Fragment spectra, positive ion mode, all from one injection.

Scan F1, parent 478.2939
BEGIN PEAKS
* 44.0494	999 "C2H6N+"
* 337.2727	941 "C21H37O3+"
* 55.0510	355
* 83.0848	303 "C6H11+"
* 62.0615	250
* 119.0829	202
* 307.2772	171
* 67.0584	167
* 306.2705	159
* 133.0997	132
* 123.1092	128
* 338.0591	106
* 137.0545	105
* 81.0717	87
* 238.8485	64
* 460.4368	62
* 73.0339	58
* 79.0177	58 "C5H3O+"
END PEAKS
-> [M+H]+ of LPE 18:2, C23H44NO7P (rule-based lipid annotation). Double-bond position and branching are not determined. It comes off at 82 s.

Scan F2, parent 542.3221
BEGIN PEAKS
* 483.2487	999 "C23H41NaO7P+"
* 104.1069	753 "C5H14NO+"
* 146.9771	202
* 86.0978	151
* 483.3911	48
* 337.2880	33
* 466.7314	21
* 483.4519	20
END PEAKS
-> Ion C26H50NNaO7P+, likely [M+Na]+ of C26H50NO7P; structure open. Likely class: Glycerophospholipids. (p = 0.97). It comes off at 81 s.

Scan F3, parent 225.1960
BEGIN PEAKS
* 55.0544	999 "C4H7+"
* 61.0408	704
* 143.1175	475 "C7H15N2O+ (piece *NC(=O)NC1CCCCC1)"
* 83.0842	370
* 100.1088	81
* 143.1567	76
* 107.1142	49
* 135.8941	44
* 116.0377	40
* 74.0471	27
END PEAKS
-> Putatively Dicyclohexylurea (C13H24N2O, [M+H]+): O=C(NC1CCCCC1)NC1CCCCC1. Compound class: Organic carbonic acids and derivatives. It comes off at 45 s.

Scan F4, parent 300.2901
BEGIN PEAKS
* 69.0704	999 "C5H9+"
* 56.0493	947 "C3H6N+"
* 109.0977	818
* 106.0634	790
* 79.0520	634
* 57.0693	474 "C4H9+"
* 41.0384	401 "C3H5+"
* 67.0533	388 "C5H7+"
* 55.0548	381 "C4H7+"
* 60.0444	378 "C2H6NO+"
* 282.2773	355
* 128.1036	341
* 83.0867	324
* 45.0354	318
* 43.0547	314 "C3H7+"
* 93.0711	314
* 82.0661	308 "C5H8N+"
* 69.0895	307
END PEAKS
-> Composition C18H38NO2+; not identified further. (p = 1.00). It comes off at 79 s.

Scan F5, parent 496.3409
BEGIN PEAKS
* 184.0724	999 "C5H15NO4P+"
* 104.1067	791 "C5H14NO+"
* 496.3379	134 "C24H51NO7P+ (precursor)"
* 86.0962	114 "C5H12N+"
* 478.3311	85 "C24H49NO6P+"
* 125.0006	44 "C2H6O4P+"
* 184.1980	41
* 313.2794	40
* 60.0803	35
END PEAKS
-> Lipid: LPC 16:0 (C24H50NO7P, [M+H]+). It comes off at 91 s.

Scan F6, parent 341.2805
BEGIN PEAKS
* 198.1855	999 "C12H24NO+"
* 216.1966	790 "C12H26NO2+"
* 100.1125	500 "C6H14N+"
* 55.0557	135
* 81.0683	133
* 69.0704	114 "C5H9+"
* 97.1006	100 "C7H13+"
* 83.0906	77
* 93.0693	67 "C7H9+"
* 163.1436	51 "C7H19N2O2+"
* 95.0789	51
* 196.1705	44 "C12H22NO+"
* 83.0483	38 "C5H7O+"
* 43.0549	35 "C3H7+"
* 140.0966	34
* 107.0837	33
* 206.1532	32
* 73.0310	30
END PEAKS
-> C19H36N2O3, [M+H]+: CUDA (internal standard) or an isomer (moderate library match). O=C(O)CCCCCCCCCCCNC(=O)NC1CCCCC1 Chain isomers are possible. Compound class: Lipids and lipid-like molecules / Fatty Acyls. It comes off at 50 s.

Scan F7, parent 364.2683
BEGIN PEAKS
* 155.0694	999 "C8H11O3+"
* 45.0344	321 "C2H5O+"
* 57.0699	297 "C4H9+"
* 111.0440	181 "C6H7O2+"
* 55.0538	163 "C4H7+"
* 101.0968	130 "C6H13O+"
* 273.1639	59
* 83.0453	37
* 217.1073	29
* 157.0899	27
* 155.1875	24
* 113.0622	23
END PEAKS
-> Ion C18H38NO6+, likely [M+NH4]+ of C18H34O6; structure open. Likely class: Fatty Acyls. (p = 0.98). It comes off at 71 s.
Ranked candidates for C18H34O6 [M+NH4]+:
- 0.43 bis(2-butoxyethyl) hexanedioate, CCCCOCCOC(=O)CCCCC(=O)OCCOCCCC
- 0.08 6-O-[2-(2-butoxyethoxy)ethyl] 1-O-butyl hexanedioate, CCCCOCCOCCOC(=O)CCCCC(=O)OCCCC
- 0.03 6-(3,3-dibutoxybutan-2-yloxy)-6-oxohexanoic acid, CCCCOC(C)(OCCCC)C(C)OC(=O)CCCCC(=O)O
- 0.03 bis(1-butoxyethyl) hexanedioate, CCCCOC(C)OC(=O)CCCCC(=O)OC(C)OCCCC
- 0.43 something else

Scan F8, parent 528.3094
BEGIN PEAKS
* 387.2877	999 "C25H39O3+"
* 95.0846	312 "C7H11+"
* 79.0551	256 "C6H7+"
* 135.1168	235 "C10H15+"
* 387.4728	230
* 121.0987	227
* 55.0527	189
* 97.1038	145
* 130.0783	143
* 93.0656	133
* 109.1021	124 "C8H13+"
* 91.0558	121
* 189.1609	60
* 130.1220	58 "C7H16NO+"
* 528.3086	58 "C27H47NO7P+ (precursor)"
* 105.0656	56
* 509.3601	56
* 93.0838	54
END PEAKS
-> Fragments are those of a lysophosphatidylethanolamine. Mass fits LPE 22:5, C27H46NO7P, as [M+H]+. It comes off at 78 s.

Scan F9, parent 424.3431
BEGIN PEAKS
* 85.0288	999 "C4H5O2+"
* 60.0803	260 "C3H10N+"
* 424.3420	140 "C25H46NO4+ (precursor)"
* 144.0995	123
* 245.2346	87
* 123.0793	69
* 41.0381	65 "C3H5+"
* 67.0532	56
* 57.0696	54 "C4H9+"
* 125.0952	48 "C8H13O+"
* 77.0383	48 "C6H5+"
* 144.1306	47
* 263.2220	34
* 79.0551	33
* 163.1499	31
* 69.0713	28
* 123.1100	28
* 89.0589	26
END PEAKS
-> Composition C25H46NO4+; not identified further. Likely class: Fatty Acyls. (p = 1.00). It comes off at 82 s.

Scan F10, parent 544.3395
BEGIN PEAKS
* 184.0721	999 "C9H12O4+•"
* 104.1071	371 "C5H14NO+"
* 86.0971	126 "C5H12N+"
* 544.3387	102 "C28H51NO7P+ (precursor)"
* 184.1647	40
* 526.3194	40
* 89.0601	39
* 125.0016	30
* 184.1926	21
END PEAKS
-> Level 3: LPC 20:4 | C28H50NO7P | [M+H]+. The chain is known only by its carbons and double bonds. It comes off at 78 s.

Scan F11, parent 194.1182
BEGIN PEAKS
* 107.0490	999 "C7H7O+"
* 135.0433	817 "C8H7O2+"
* 69.0407	403
* 194.1154	196 "C11H16NO2+ (precursor)"
* 111.8553	113
* 89.0111	96
END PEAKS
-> Composition C11H16NO2+; not identified further. (p = 0.98). It comes off at 56 s.

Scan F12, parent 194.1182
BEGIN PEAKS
* 135.0436	999 "C8H7O2+"
* 107.0506	255
* 113.0931	91
* 49.0402	84
* 135.1401	70
* 156.8555	56
* 153.9364	53
END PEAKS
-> Composition C11H16NO2+; not identified further. (p = 0.96). It comes off at 27 s.

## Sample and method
Source: Canis lupus familiaris
Study design: Primary metabolites were profiled in dog gastrointestinal tract contents from four sites: duodenum, ileum, colon and rectum. Samples came from six dogs euthanized for unrelated reasons.
Method: LC-QTOF CSH column, positive mode, MS/MS
Material: duodenum contents (pooled)
Dataset: Metabolomics Workbench ST000328 - GNPS - Primary metabolites at different points along dog gastrointestinal tract (CSH chromatography)
MassIVE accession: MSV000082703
